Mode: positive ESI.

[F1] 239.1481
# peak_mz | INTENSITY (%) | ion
45.0343 | 100 | C2H5O+
45.0644 | 2 | 
73.0653 | 2 | 
82.0518 | 8 | 
87.0435 | 7 | C4H7O2+
89.0596 | 41 | C4H9O2+
95.0483 | 14 | C6H7O+
109.1000 | 5 | C8H13+
114.1271 | 5 | 
133.1016 | 13 | 
179.1071 | 11 | 
222.0513 | 2 | 
Result: Likely formula C10H22O6 ([M+H]+, ion C10H23O6+). Likely class: Organooxygen compounds. Confidence 0.97. Elutes at 1913 s.
Structure candidates for C10H22O6 [M+H]+, most likely first: pentaethylene glycol, OCCOCCOCCOCCOCCO: 0.13; other: 0.87

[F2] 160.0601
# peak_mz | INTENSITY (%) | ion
41.0397 | 2 | 
42.0343 | 66 | C2H4N+
44.0498 | 2 | 
45.0339 | 10 | C2H5O+
55.0416 | 4 | 
56.0498 | 100 | C3H6N+
58.0290 | 8 | C2H4NO+
58.0651 | 2 | 
59.0139 | 3 | 
60.0447 | 51 | C2H6NO+
70.0645 | 3 | 
74.0601 | 57 | C3H8NO+
86.0242 | 3 | 
86.0600 | 80 | C4H8NO+
88.0394 | 24 | C3H6NO2+
101.0468 | 4 | 
102.0531 | 6 | 
104.0704 | 2 | 
114.0545 | 18 | C5H8NO2+
118.0719 | 2 | 
132.0649 | 19 | C5H10NO3+
Result: The ion is C6H10NO4+. Likely class: Carboxylic acids and derivatives. Confidence 0.99. Elutes at 1926 s.

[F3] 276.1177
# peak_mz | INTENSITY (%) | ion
56.0504 | 5 | 
84.0443 | 70 | C4H6NO+
85.0293 | 1 | 
101.0713 | 4 | C4H9N2O+
102.0550 | 7 | C4H8NO2+
122.0616 | 1 | 
129.0690 | 2 | 
130.0493 | 100 | C5H8NO3+
131.0509 | 3 | 
147.0755 | 24 | C5H11N2O3+
168.0629 | 3 | 
195.0745 | 2 | 
196.0595 | 10 | C9H10NO4+
213.0862 | 3 | C9H13N2O4+
241.0850 | 1 | 
242.0649 | 5 | 
259.0907 | 1 | C10H15N2O6+
Result: Level 2: gamma-Glutamylglutamine | C10H17N3O6 | [M+H]+ | NC(=O)CCC(NC(=O)CCC(N)C(=O)O)C(=O)O The spectrum does not separate it from Glu-Gln (NC(=O)CCC(NC(=O)C(N)CCC(=O)O)C(=O)O). Belongs to Carboxylic acids and derivatives. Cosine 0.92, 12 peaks. Elutes at 1921 s.

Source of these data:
Organism: Homo sapiens
MS platform: 6545 Q-TOF LC/MS
Project: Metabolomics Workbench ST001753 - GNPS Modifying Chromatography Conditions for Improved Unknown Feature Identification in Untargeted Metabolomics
